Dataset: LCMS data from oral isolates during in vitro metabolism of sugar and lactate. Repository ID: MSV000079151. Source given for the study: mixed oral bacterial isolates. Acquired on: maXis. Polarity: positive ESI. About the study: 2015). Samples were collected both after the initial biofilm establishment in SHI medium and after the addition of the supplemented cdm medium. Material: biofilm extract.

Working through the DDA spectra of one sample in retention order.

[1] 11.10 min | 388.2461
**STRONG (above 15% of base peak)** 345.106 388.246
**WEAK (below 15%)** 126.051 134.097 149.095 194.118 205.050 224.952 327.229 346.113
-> Not annotated.

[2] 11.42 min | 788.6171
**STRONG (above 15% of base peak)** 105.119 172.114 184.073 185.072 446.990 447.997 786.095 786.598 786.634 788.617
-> [M+H]+ of PC 36:1, C44H86NO8P (rule-based lipid annotation).
Fragment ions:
  184.073 = C5H15NO4P+
  788.617 = C44H87NO8P+ (precursor)

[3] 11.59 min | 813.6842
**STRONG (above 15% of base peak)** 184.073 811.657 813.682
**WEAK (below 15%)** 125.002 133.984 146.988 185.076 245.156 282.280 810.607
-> [M+H]+ of SM 42:2;O2, C47H93N2O6P (rule-based lipid annotation). Sum composition; the individual chains are not resolved.
Fragment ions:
  245.156 = C16H21O2+
  282.280 = C18H36NO+
  813.682 = C47H94N2O6P+ (precursor)

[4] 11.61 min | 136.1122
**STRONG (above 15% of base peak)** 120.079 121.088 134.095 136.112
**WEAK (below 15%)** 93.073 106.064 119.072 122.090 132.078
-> The ion is C9H14N+. Likely class: Pyridines and derivatives.
Fragment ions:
  106.064 = C7H8N+ loss of C2H6
  120.079 = C8H10N+ loss of CH4
  136.112 = C9H14N+ (precursor)

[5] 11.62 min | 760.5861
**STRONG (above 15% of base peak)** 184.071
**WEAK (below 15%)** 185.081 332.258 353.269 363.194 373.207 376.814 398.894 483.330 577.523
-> Lipid: PC 34:1 (C42H82NO8P, [M+H]+). Only the total of carbons and double bonds is known.
Fragment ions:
  184.071 = C5H15NO4P+
  185.081 = C9H13O4+
  332.258 = C21H34NO2+
  353.269 = C21H37O4+
  577.523 = C37H69O4+

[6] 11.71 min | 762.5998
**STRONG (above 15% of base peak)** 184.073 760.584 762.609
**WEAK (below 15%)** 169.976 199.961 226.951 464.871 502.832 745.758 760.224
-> Lipid: PC 34:0 (C42H84NO8P, [M+H]+). Only the total of carbons and double bonds is known.
Fragment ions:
  199.961 = C2H3NO8P+

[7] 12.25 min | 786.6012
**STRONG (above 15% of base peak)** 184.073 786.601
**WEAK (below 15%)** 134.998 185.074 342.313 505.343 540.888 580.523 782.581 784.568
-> PC 36:2, C44H84NO8P, [M+H]+; phosphatidylcholine by its class-specific fragments.
Fragment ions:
  184.073 = C5H15NO4P+
  786.601 = C44H85NO8P+ (precursor)

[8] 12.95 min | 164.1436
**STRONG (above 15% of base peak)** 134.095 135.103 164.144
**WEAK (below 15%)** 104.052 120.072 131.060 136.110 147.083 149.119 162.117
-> Likely formula C11H17N ([M+H]+, ion C11H18N+).
Fragment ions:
  134.095 = C9H12N+ loss of C2H6
  164.144 = C11H18N+ (precursor)

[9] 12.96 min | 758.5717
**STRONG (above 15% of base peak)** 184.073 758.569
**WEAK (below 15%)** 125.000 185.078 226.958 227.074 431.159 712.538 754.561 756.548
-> PC 34:2, C42H80NO8P, [M+H]+; phosphatidylcholine by its class-specific fragments.
Fragment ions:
  125.000 = C2H6O4P+
  758.569 = C42H81NO8P+ (precursor)

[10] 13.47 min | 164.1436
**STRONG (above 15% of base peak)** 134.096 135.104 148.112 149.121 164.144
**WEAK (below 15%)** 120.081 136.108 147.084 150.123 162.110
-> Likely formula C11H17N ([M+H]+, ion C11H18N+). Likely class: Pyridines and derivatives.
Fragment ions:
  120.081 = C8H10N+ loss of C3H8
  134.096 = C9H12N+ loss of C2H6
  148.112 = C10H14N+ loss of CH4
  164.144 = C11H18N+ (precursor)
